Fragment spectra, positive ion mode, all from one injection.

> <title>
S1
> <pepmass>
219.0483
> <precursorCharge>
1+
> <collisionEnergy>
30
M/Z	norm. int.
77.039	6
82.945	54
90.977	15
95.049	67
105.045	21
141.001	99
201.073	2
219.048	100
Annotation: [M+H]+ of C12H10O2S: Diphenylsulfone, O=S(=O)(c1ccccc1)c1ccccc1. Likely class: Benzene and substituted derivatives. RT 3.7 min.
Fragment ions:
  219.048: C12H11O2S+ precursor
  141.001: C6H5O2S+ from *S(=O)(=O)c1ccccc1
  95.049: C6H7O+ loss of C6H4OS
  77.039: C6H5+ phenyl
Candidates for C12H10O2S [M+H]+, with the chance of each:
  Diphenylsulfone, O=S(=O)(c1ccccc1)c1ccccc1 (0.91)
  something else (0.09)

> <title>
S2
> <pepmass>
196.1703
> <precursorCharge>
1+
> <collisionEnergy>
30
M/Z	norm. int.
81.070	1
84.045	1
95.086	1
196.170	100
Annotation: Ion formula C12H22NO+; adduct and structure open. RT 3.7 min.
Fragment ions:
  196.170: C12H22NO+ precursor
  95.086: C7H11+ loss of C5H11NO
  84.045: C4H6NO+ loss of C8H16
  81.070: C6H9+ loss of C6H13NO

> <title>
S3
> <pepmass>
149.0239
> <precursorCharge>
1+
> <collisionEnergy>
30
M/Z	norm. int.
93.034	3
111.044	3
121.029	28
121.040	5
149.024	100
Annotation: Ion formula C8H5O3+; adduct and structure open. May be an in-source fragment. RT 3.7 min.
Fragment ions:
  149.024: C8H5O3+ precursor
  121.029: C7H5O2+ loss of CO
  93.034: C6H5O+ loss of C2O2

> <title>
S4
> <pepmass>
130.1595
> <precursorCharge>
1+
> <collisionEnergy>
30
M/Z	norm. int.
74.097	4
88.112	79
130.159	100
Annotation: Ion formula C8H20N+; adduct and structure open. Likely class: Organonitrogen compounds. RT 3.8 min.
Fragment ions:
  130.159: C8H20N+ precursor
  88.112: C5H14N+ loss of C3H6
  74.097: C4H12N+ loss of C4H8

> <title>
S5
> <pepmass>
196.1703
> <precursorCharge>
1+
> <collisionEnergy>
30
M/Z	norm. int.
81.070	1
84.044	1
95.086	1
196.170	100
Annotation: Ion formula C12H22NO+; adduct and structure open. RT 3.8 min.
Fragment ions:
  196.170: C12H22NO+ precursor
  95.086: C7H11+ loss of C5H11NO
  84.044: C4H6NO+ loss of C8H16
  81.070: C6H9+ loss of C6H13NO

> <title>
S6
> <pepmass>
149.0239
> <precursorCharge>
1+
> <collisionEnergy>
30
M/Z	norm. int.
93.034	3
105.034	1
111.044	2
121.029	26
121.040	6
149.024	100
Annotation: Ion formula C8H5O3+; adduct and structure open. May be an in-source fragment. RT 3.8 min.
Fragment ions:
  149.024: C8H5O3+ precursor
  121.029: C7H5O2+ loss of CO
  93.034: C6H5O+ loss of C2O2

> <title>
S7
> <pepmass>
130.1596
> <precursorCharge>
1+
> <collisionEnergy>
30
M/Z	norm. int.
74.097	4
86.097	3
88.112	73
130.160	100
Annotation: Ion formula C8H20N+; adduct and structure open. Likely class: Organonitrogen compounds. RT 3.8 min.
Fragment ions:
  130.160: C8H20N+ precursor
  88.112: C5H14N+ loss of C3H6
  74.097: C4H12N+ loss of C4H8

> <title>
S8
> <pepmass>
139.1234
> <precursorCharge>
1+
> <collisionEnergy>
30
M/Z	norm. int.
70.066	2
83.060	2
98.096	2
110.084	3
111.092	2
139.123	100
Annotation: Ion formula C8H15N2+; adduct and structure open. RT 3.8 min.
Fragment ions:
  139.123: C8H15N2+ precursor
  111.092: C6H11N2+ loss of C2H4
  98.096: C6H12N+ loss of C2H3N
  83.060: C4H7N2+ loss of C4H8
  70.066: C4H8N+ loss of C4H7N

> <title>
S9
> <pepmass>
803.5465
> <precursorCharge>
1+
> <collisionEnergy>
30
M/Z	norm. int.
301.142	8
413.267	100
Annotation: Ion formula C48H76NaO8+; adduct and structure open. Likely class: Steroids and steroid derivatives. RT 3.8 min.
Fragment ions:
  413.267: C24H38NaO4+
  301.142: C16H22NaO4+

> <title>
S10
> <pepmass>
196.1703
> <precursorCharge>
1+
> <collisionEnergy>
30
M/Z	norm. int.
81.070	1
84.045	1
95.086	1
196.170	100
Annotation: Ion formula C12H22NO+; adduct and structure open. RT 3.8 min.
Fragment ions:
  196.170: C12H22NO+ precursor
  95.086: C7H11+ loss of C5H11NO
  84.045: C4H6NO+ loss of C8H16
  81.070: C6H9+ loss of C6H13NO

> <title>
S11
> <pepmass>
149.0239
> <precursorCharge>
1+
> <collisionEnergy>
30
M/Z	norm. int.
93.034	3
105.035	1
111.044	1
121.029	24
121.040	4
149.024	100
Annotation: Ion formula C8H5O3+; adduct and structure open. May be an in-source fragment. RT 3.8 min.
Fragment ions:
  149.024: C8H5O3+ precursor
  121.029: C7H5O2+ loss of CO
  93.034: C6H5O+ loss of C2O2

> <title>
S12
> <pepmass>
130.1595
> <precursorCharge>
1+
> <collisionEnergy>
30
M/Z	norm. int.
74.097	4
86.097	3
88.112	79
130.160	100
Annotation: Ion formula C8H20N+; adduct and structure open. Likely class: Organonitrogen compounds. RT 3.8 min.
Fragment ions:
  130.160: C8H20N+ precursor
  88.112: C5H14N+ loss of C3H6
  74.097: C4H12N+ loss of C4H8

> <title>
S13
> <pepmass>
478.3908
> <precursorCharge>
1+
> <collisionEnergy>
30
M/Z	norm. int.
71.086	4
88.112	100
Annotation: Ion formula C29H52NO4+; adduct and structure open. Likely class: Steroids and steroid derivatives. RT 3.8 min.
Fragment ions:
  88.112: C5H14N+

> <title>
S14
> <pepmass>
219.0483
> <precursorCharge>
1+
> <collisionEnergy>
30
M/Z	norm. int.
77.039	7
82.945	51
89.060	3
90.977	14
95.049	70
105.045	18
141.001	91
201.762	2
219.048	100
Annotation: [M+H]+ of C12H10O2S: Diphenylsulfone, O=S(=O)(c1ccccc1)c1ccccc1. Likely class: Benzene and substituted derivatives. RT 3.8 min.
Fragment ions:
  219.048: C12H11O2S+ precursor
  141.001: C6H5O2S+ from *S(=O)(=O)c1ccccc1
  95.049: C6H7O+ loss of C6H4OS
  77.039: C6H5+ phenyl
Candidates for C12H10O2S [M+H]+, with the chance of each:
  Diphenylsulfone, O=S(=O)(c1ccccc1)c1ccccc1 (0.91)
  something else (0.09)

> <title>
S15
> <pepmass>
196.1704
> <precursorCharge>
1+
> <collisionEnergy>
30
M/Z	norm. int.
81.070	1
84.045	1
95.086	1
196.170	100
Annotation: Ion formula C12H22NO+; adduct and structure open. RT 3.9 min.
Fragment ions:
  196.170: C12H22NO+ precursor
  95.086: C7H11+ loss of C5H11NO
  84.045: C4H6NO+ loss of C8H16
  81.070: C6H9+ loss of C6H13NO

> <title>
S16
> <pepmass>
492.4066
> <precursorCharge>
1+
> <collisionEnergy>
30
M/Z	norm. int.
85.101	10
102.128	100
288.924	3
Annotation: Tentative composition C30H54NO4+. RT 3.9 min.
Fragment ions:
  85.101: C6H13+

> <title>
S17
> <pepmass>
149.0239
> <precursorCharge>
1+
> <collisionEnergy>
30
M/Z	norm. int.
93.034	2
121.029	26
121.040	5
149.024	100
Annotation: Ion formula C8H5O3+; adduct and structure open. May be an in-source fragment. RT 3.9 min.
Fragment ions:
  149.024: C8H5O3+ precursor
  121.029: C7H5O2+ loss of CO
  93.034: C6H5O+ loss of C2O2

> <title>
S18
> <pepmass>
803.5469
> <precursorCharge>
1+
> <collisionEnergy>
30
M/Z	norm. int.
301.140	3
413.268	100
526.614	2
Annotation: Ion formula C48H76NaO8+; adduct and structure open. Likely class: Steroids and steroid derivatives. RT 3.9 min.
Fragment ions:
  413.268: C24H38NaO4+

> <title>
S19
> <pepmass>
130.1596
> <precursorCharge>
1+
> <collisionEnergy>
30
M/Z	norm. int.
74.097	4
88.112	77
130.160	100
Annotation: Ion formula C8H20N+; adduct and structure open. Likely class: Organonitrogen compounds. RT 3.9 min.
Fragment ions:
  130.160: C8H20N+ precursor
  88.112: C5H14N+ loss of C3H6
  74.097: C4H12N+ loss of C4H8

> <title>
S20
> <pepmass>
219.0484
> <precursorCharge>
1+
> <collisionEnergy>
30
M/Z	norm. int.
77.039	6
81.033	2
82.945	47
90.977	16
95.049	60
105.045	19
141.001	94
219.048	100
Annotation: [M+H]+ of C12H10O2S: Diphenylsulfone, O=S(=O)(c1ccccc1)c1ccccc1. Likely class: Benzene and substituted derivatives. RT 3.9 min.
Fragment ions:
  219.048: C12H11O2S+ precursor
  141.001: C6H5O2S+ from *S(=O)(=O)c1ccccc1
  95.049: C6H7O+ loss of C6H4OS
  77.039: C6H5+ phenyl
Candidates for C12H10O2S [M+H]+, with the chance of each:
  Diphenylsulfone, O=S(=O)(c1ccccc1)c1ccccc1 (0.91)
  something else (0.09)

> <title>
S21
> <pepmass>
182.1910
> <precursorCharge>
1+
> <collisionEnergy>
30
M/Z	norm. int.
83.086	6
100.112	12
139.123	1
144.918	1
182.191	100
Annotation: Ion formula C12H24N+; adduct and structure open. RT 3.9 min.
Fragment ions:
  182.191: C12H24N+ precursor
  100.112: C6H14N+ loss of C6H10
  83.086: C6H11+ loss of C6H13N

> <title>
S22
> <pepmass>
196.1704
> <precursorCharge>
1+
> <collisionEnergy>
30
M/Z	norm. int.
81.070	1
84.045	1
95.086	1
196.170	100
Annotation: Ion formula C12H22NO+; adduct and structure open. RT 3.9 min.
Fragment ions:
  196.170: C12H22NO+ precursor
  95.086: C7H11+ loss of C5H11NO
  84.045: C4H6NO+ loss of C8H16
  81.070: C6H9+ loss of C6H13NO

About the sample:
Organism: Homo sapiens
Mass spectrometer: Thermo Q Exactive Plus Orbitrap
Sample metadata: method: CSH, positive mode; material: jejunum lumen supernatant; time: time point 18; factor: Time point 18
Title: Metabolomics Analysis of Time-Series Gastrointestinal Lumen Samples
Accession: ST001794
